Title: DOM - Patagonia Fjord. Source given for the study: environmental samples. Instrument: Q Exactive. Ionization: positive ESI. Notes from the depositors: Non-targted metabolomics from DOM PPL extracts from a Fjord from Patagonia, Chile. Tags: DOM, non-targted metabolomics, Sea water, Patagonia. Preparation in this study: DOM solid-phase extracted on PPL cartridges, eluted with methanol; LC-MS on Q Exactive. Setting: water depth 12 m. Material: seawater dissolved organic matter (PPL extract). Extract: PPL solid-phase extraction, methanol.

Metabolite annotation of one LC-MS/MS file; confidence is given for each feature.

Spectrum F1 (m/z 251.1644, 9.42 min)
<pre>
233.154		999 = C15H21O2+ (loss of H2O)
251.166		796 = C15H23O3+ precursor
98.984		654
133.101		537
123.080		527
93.070		496 = C7H9+
109.101		473 = C8H13+
99.044		450 = C5H7O2+
107.086		446 = C8H11+
95.086		437 = C7H11+
175.112		409 = C12H15O+ (loss of C3H8O2)
109.065		392 = C7H9O+
147.117		364 = C11H15+
191.143		360 = C13H19O+ (loss of C2H4O2)
</pre>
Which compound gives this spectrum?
The ion is C15H23O3+. Estimated probability 1.00.

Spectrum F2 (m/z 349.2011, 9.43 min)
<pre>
349.201		999 = C20H29O5+ precursor
99.044		612 = C5H7O2+
109.065		530 = C7H9O+
135.080		471
127.075		428 = C7H11O2+
107.086		300 = C8H11+
331.190		264 = C20H27O4+ (loss of H2O)
123.080		264
93.070		263 = C7H9+
85.065		229 = C5H9O+
149.096		223 = C10H13O+
95.085		204 = C7H11+
95.049		199 = C6H7O+
133.101		193
</pre>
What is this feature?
The ion is C20H29O5+. Estimated probability 0.99.

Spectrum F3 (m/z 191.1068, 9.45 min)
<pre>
135.117		999 = C10H15+ (loss of C2O2)
109.065		765 = C7H9O+ (loss of C5H6O)
191.107		572 = C12H15O2+ precursor
149.096		504 = C10H13O+ (loss of C2H2O)
173.096		474 = C12H13O+ (loss of H2O)
121.101		425
107.086		378 = C8H11+ (loss of C4H4O2)
119.086		310 = C9H11+ (loss of C3H4O2)
131.085		263 = C10H11+ (loss of C2H4O2)
145.101		260 = C11H13+ (loss of CH2O2)
147.080		185 = C10H11O+ (loss of C2H4O)
93.070		182 = C7H9+ (loss of C5H6O2)
109.028		168 = C6H5O2+ (loss of C6H10)
83.086		165 = C6H11+
</pre>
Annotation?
The ion is C12H15O2+. Estimated probability 0.99.

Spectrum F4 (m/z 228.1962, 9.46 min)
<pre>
95.086		999 = C7H11+
175.148		675 = C13H19+ (loss of 2 H2O + NH3)
109.101		652 = C8H13+
81.070		411 = C6H9+
83.086		403 = C6H11+
193.159		289 = C13H21O+ (loss of H2O + NH3)
97.101		261 = C7H13+
133.101		210
119.086		162 = C9H11+
228.196		152 = C13H26NO2+ precursor
93.070		126 = C7H9+
147.117		118 = C11H15+ (loss of C2H11NO2)
111.080		117 = C7H11O+
151.148		104 = C11H19+ (loss of C2H7NO2)
</pre>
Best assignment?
The ion is C13H26NO2+. Estimated probability 1.00.

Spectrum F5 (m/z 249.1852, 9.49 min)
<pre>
249.185		999 = C16H25O2+ precursor
133.101		451
203.180		433 = C15H23+ (loss of CH2O2)
109.101		327 = C8H13+
189.164		327 = C14H21+ (loss of C2H4O2)
193.122		317 = C12H17O2+ (loss of C4H8)
113.060		297 = C6H9O2+
147.117		275 = C11H15+
119.086		269 = C9H11+
231.174		200 = C16H23O+ (loss of H2O)
107.086		184 = C8H11+
121.101		166
95.086		160 = C7H11+
175.112		109 = C12H15O+ (loss of C4H10O)
</pre>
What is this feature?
The ion is C16H25O2+. Estimated probability 1.00.

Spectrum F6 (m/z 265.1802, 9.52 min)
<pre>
83.049		999 = C5H7O+
265.182		205 = C16H25O3+ precursor
247.171		148
223.169		121 = C14H23O2+ (loss of C2H2O)
167.107		92 = C10H15O2+ (loss of C6H10O)
121.101		92
107.086		90 = C8H11+
149.096		87 = C10H13O+
145.101		74 = C11H13+
209.117		73 = C12H17O3+ (loss of C4H8)
119.086		71 = C9H11+
191.143		70 = C13H19O+ (loss of C3H6O2)
109.065		70 = C7H9O+
159.117		63 = C12H15+
</pre>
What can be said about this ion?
The ion is C16H25O3+. Estimated probability 0.99.

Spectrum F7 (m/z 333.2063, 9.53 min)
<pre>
333.205		999 = C20H29O4+ precursor
109.065		576 = C7H9O+
113.060		498 = C6H9O2+
315.196		274 = C20H27O3+ (loss of H2O)
275.164		249 = C17H23O3+ (loss of C3H6O)
99.044		249 = C5H7O2+
135.080		248
145.101		224 = C11H13+
149.096		223 = C10H13O+
165.091		209 = C10H13O2+
85.065		209 = C5H9O+
107.086		203 = C8H11+
119.086		194 = C9H11+
183.101		181 = C10H15O3+
</pre>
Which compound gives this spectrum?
The ion is C20H29O4+. Estimated probability 1.00.

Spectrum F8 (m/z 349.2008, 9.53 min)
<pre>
349.200		999 = C20H29O5+ precursor
169.086		505 = C9H13O3+
170.089		494
109.065		493 = C7H9O+
99.044		414 = C5H7O2+
123.080		213
110.068		180
149.096		170 = C10H13O+
107.086		165 = C8H11+
331.190		158 = C20H27O4+ (loss of H2O)
183.102		157 = C10H15O3+
121.101		152
135.080		144
93.070		140 = C7H9+
</pre>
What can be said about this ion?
The ion is C20H29O5+. This ion alone may not settle the call. Estimated probability 0.96.

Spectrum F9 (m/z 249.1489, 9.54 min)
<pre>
249.149		999 = C15H21O3+ precursor
133.101		281
119.086		177 = C9H11+
147.081		169 = C10H11O+
189.164		156
149.096		153 = C10H13O+
231.139		150 = C15H19O2+ (loss of H2O)
189.127		141 = C13H17O+ (loss of C2H4O2)
231.174		132
113.060		121 = C6H9O2+
147.117		116 = C11H15+
121.065		114 = C8H9O+
121.101		108
109.101		105 = C8H13+
</pre>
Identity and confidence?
Ion C15H21O3+, likely [M+H]+ of C15H20O3; structure open. Estimated probability 0.81.

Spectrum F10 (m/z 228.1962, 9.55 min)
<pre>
95.086		999 = C7H11+
175.148		641 = C13H19+ (loss of 2 H2O + NH3)
109.101		606 = C8H13+
81.070		420 = C6H9+
83.086		371 = C6H11+
193.159		273 = C13H21O+ (loss of H2O + NH3)
97.101		266 = C7H13+
133.101		207
119.086		172 = C9H11+
93.070		134 = C7H9+
147.117		117 = C11H15+ (loss of C2H11NO2)
111.080		111 = C7H11O+
151.148		104 = C11H19+ (loss of C2H7NO2)
228.196		99 = C13H26NO2+ precursor
</pre>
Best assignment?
The ion is C13H26NO2+. Estimated probability 1.00.

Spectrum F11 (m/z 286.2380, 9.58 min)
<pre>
175.148		999 = C13H19+
228.196		962 = C13H26NO2+ (loss of C3H6O)
95.086		824 = C7H11+
109.101		592 = C8H13+
193.159		581 = C13H21O+ (loss of C3H11NO2)
81.070		333 = C6H9+
83.086		330 = C6H11+
210.185		287 = C13H24NO+ (loss of C3H8O2)
97.101		269 = C7H13+
211.169		268 = C13H23O2+ (loss of C3H9NO)
133.101		238
119.086		195 = C9H11+
151.148		146 = C11H19+
147.117		142 = C11H15+
</pre>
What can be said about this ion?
The ion is C16H32NO3+. Estimated probability 0.99.

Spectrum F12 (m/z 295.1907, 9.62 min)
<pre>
221.117		999 = C13H17O3+ (loss of C4H10O)
85.028		829 = C4H5O2+
101.023		396 = C4H5O3+
175.112		347 = C12H15O+
193.122		327 = C12H17O2+
139.112		244 = C9H15O+
295.191		227 = C17H27O4+ precursor
239.128		209 = C13H19O4+ (loss of C4H8)
203.106		136
133.101		130
161.096		117 = C11H13O+
165.055		115 = C9H9O3+
83.086		113 = C6H11+
121.101		97
</pre>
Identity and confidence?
Ion C17H27O4+, likely [M+H]+ of C17H26O4; structure open. Estimated probability 0.86.
